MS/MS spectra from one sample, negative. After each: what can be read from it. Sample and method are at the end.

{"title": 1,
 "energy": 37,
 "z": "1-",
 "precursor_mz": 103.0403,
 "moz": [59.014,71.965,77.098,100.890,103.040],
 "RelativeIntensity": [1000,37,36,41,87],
 "ann": ["C2H3O2- (loss of C2H4O)","","","","C4H7O3- (precursor)"]}
-> The ion is C4H7O3-. RT = 57.2 min

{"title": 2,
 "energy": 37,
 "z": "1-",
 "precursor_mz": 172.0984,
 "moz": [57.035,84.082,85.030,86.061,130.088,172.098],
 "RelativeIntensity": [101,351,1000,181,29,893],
 "ann": ["C3H5O-","C5H10N- (loss of C3H4O3)","C4H5O2- (loss of C4H9NO)","C4H8NO- (loss of C4H6O2)","","C8H14NO3- (precursor)"]}
-> Ion C8H14NO3-, likely [M-H]- of C8H15NO3; structure open. RT = 57.3 min.
Candidates for C8H15NO3 [M-H]-, with the chance of each: CC(C)(C(=O)O)N1CCOCC1 0.33; something else 0.67

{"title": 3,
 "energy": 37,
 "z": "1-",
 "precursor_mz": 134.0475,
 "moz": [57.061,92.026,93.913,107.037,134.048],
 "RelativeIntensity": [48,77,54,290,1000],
 "ann": ["","C4H2N3- (loss of CH2N2)","","C4H3N4- (loss of HCN)","C5H4N5- (precursor)"]}
-> The ion is C5H4N5-. RT = 57.4 min

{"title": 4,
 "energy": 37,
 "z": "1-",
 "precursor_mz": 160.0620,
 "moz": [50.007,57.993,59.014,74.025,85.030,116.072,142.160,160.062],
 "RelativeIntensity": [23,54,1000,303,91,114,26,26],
 "ann": ["","CNO2-","C2H3O2-","C2H4NO2- (loss of C4H6O2)","C4H5O2- (loss of C2H5NO2)","C5H10NO2- (loss of CO2)","","C6H10NO4- (precursor)"]}
-> Ion C6H10NO4-, likely [M-H]- of C6H11NO4; structure open. RT = 57.4 min.
Candidates for C6H11NO4 [M-H]-, with the chance of each: 4-[acetyl(hydroxy)amino]butanoic acid, CC(=O)N(O)CCCC(=O)O 0.26; something else 0.74

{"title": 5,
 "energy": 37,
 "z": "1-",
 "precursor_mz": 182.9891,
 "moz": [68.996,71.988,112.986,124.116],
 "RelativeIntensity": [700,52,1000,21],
 "ann": ["CF3-","","C2F3O2- (loss of CHF3)",""]}
-> The ion is C3HF6O2-. RT = 57.5 min

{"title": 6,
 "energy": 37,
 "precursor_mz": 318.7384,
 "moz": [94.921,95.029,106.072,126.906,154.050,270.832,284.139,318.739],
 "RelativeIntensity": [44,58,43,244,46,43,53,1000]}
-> Not annotated. RT = 57.6 min

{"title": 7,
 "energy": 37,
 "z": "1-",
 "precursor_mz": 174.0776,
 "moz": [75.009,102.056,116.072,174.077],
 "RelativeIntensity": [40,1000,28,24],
 "ann": ["","C4H8NO2- (loss of C3H4O2)","","C7H12NO4- (precursor)"]}
-> Ion C7H12NO4-, likely [M-H]- of C7H13NO4; structure open. Likely class: Carboxylic acids and derivatives. RT = 57.6 min

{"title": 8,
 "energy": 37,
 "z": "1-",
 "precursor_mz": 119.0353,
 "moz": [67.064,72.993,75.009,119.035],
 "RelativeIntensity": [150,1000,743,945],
 "ann": ["","C2HO3- (loss of C2H6O)","C2H3O3- (loss of C2H4O)","C4H7O4- (precursor)"]}
-> The ion is C4H7O4-. RT = 57.6 min

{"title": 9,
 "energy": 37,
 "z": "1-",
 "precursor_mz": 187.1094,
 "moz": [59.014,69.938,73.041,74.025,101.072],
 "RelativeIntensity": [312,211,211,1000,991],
 "ann": ["C2H3O2-","","C2H5N2O-","C2H4NO2-","C4H9N2O- (loss of C4H6O2)"]}
-> Ion C8H15N2O3-, likely [M-H]- of C8H16N2O3; structure open. Likely class: Carboxylic acids and derivatives. RT = 57.7 min

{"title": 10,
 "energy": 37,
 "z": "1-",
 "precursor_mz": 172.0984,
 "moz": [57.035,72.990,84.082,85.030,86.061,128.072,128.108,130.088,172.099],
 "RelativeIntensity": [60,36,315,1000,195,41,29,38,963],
 "ann": ["C3H5O-","","C5H10N- (loss of C3H4O3)","C4H5O2- (loss of C4H9NO)","C4H8NO- (loss of C4H6O2)","C6H10NO2- (loss of C2H4O)","","","C8H14NO3- (precursor)"]}
-> Ion C8H14NO3-, likely [M-H]- of C8H15NO3; structure open. RT = 57.7 min.
Candidates for C8H15NO3 [M-H]-, with the chance of each: CC(C)(C(=O)O)N1CCOCC1 0.33; something else 0.67

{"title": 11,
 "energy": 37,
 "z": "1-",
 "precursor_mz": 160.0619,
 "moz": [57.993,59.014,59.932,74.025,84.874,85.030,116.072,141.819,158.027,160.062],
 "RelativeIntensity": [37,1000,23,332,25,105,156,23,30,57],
 "ann": ["","C2H3O2-","","C2H4NO2- (loss of C4H6O2)","","C4H5O2- (loss of C2H5NO2)","C5H10NO2- (loss of CO2)","","","C6H10NO4- (precursor)"]}
-> Ion C6H10NO4-, likely [M-H]- of C6H11NO4; structure open. RT = 57.8 min.
Candidates for C6H11NO4 [M-H]-, with the chance of each: 4-[acetyl(hydroxy)amino]butanoic acid, CC(=O)N(O)CCCC(=O)O 0.26; something else 0.74

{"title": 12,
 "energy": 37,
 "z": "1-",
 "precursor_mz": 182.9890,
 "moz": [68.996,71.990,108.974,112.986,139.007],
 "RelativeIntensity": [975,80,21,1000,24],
 "ann": ["CF3-","","","C2F3O2- (loss of CHF3)",""]}
-> The ion is C3HF6O2-. RT = 57.9 min

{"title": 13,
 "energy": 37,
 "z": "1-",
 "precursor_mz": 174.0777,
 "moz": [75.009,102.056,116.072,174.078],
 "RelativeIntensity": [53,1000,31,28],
 "ann": ["C2H3O3- (loss of C5H9NO)","C4H8NO2- (loss of C3H4O2)","","C7H12NO4- (precursor)"]}
-> Ion C7H12NO4-, likely [M-H]- of C7H13NO4; structure open. Likely class: Carboxylic acids and derivatives. RT = 58.0 min

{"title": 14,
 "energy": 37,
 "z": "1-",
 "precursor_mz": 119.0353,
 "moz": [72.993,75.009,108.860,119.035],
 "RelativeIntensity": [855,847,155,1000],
 "ann": ["C2HO3- (loss of C2H6O)","C2H3O3- (loss of C2H4O)","","C4H7O4- (precursor)"]}
-> The ion is C4H7O4-. RT = 58.0 min

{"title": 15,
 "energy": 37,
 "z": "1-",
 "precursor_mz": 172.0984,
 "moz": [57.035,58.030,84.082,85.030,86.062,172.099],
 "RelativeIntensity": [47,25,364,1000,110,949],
 "ann": ["C3H5O-","","C5H10N- (loss of C3H4O3)","C4H5O2- (loss of C4H9NO)","C4H8NO- (loss of C4H6O2)","C8H14NO3- (precursor)"]}
-> Ion C8H14NO3-, likely [M-H]- of C8H15NO3; structure open. RT = 58.1 min.
Candidates for C8H15NO3 [M-H]-, with the chance of each: CC(C)(C(=O)O)N1CCOCC1 0.33; something else 0.67

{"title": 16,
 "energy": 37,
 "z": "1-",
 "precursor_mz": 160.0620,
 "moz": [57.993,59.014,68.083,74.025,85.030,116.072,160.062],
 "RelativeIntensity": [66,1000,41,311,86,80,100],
 "ann": ["CNO2-","C2H3O2-","","C2H4NO2- (loss of C4H6O2)","C4H5O2- (loss of C2H5NO2)","C5H10NO2- (loss of CO2)","C6H10NO4- (precursor)"]}
-> Ion C6H10NO4-, likely [M-H]- of C6H11NO4; structure open. RT = 58.2 min.
Candidates for C6H11NO4 [M-H]-, with the chance of each: 4-[acetyl(hydroxy)amino]butanoic acid, CC(=O)N(O)CCCC(=O)O 0.26; something else 0.74

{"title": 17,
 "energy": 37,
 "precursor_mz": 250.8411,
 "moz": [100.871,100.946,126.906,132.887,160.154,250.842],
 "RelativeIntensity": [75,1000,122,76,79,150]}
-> Not annotated. RT = 58.4 min

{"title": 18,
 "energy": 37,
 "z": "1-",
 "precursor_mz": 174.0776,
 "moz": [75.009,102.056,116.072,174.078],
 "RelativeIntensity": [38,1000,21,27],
 "ann": ["","C4H8NO2- (loss of C3H4O2)","","C7H12NO4- (precursor)"]}
-> Ion C7H12NO4-, likely [M-H]- of C7H13NO4; structure open. Likely class: Carboxylic acids and derivatives. RT = 58.4 min

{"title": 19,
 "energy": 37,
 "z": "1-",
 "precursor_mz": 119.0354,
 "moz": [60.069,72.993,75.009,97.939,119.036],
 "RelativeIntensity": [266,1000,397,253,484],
 "ann": ["","C2HO3- (loss of C2H6O)","C2H3O3- (loss of C2H4O)","","C4H7O4- (precursor)"]}
-> The ion is C4H7O4-. RT = 58.5 min

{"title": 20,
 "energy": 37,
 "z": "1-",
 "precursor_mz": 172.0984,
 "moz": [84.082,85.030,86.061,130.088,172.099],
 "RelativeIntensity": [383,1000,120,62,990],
 "ann": ["C5H10N- (loss of C3H4O3)","C4H5O2- (loss of C4H9NO)","C4H8NO- (loss of C4H6O2)","C6H12NO2- (loss of C2H2O)","C8H14NO3- (precursor)"]}
-> Ion C8H14NO3-, likely [M-H]- of C8H15NO3; structure open. RT = 58.5 min.
Candidates for C8H15NO3 [M-H]-, with the chance of each: CC(C)(C(=O)O)N1CCOCC1 0.33; something else 0.67

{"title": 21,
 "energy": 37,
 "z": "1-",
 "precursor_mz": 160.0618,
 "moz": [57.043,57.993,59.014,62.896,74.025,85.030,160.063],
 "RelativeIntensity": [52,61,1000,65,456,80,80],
 "ann": ["","CNO2-","C2H3O2-","","C2H4NO2- (loss of C4H6O2)","C4H5O2- (loss of C2H5NO2)","C6H10NO4- (precursor)"]}
-> Ion C6H10NO4-, likely [M-H]- of C6H11NO4; structure open. RT = 58.6 min.
Candidates for C6H11NO4 [M-H]-, with the chance of each: 4-[acetyl(hydroxy)amino]butanoic acid, CC(=O)N(O)CCCC(=O)O 0.26; something else 0.74

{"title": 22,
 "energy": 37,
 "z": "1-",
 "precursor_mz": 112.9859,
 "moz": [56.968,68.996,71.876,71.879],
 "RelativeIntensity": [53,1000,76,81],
 "ann": ["","CF3- (loss of CO2)","",""]}
-> The ion is C2F3O2-. Likely class: Carboxylic acids and derivatives. Possibly formed in the source. RT = 58.6 min

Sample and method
Organism or sample type: Mus musculus
MS platform: Thermo Q Exactive Plus Orbitrap
Study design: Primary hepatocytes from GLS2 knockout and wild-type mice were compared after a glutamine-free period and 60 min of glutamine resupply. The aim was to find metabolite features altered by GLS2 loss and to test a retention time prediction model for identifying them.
Sample metadata: time: 60 min after glutamine; genotype: wild type; treatment: 5 mM glutamine resupply after glutamine-free medium; material: primary hepatocytes; chromatography: Other; HILICpak VT50 2D column (150 mm x 2.0 mm, 5 µm particle size, Shodex, Japan)
Data set: GLS2KO vs WT mouse hepatocytes
Repository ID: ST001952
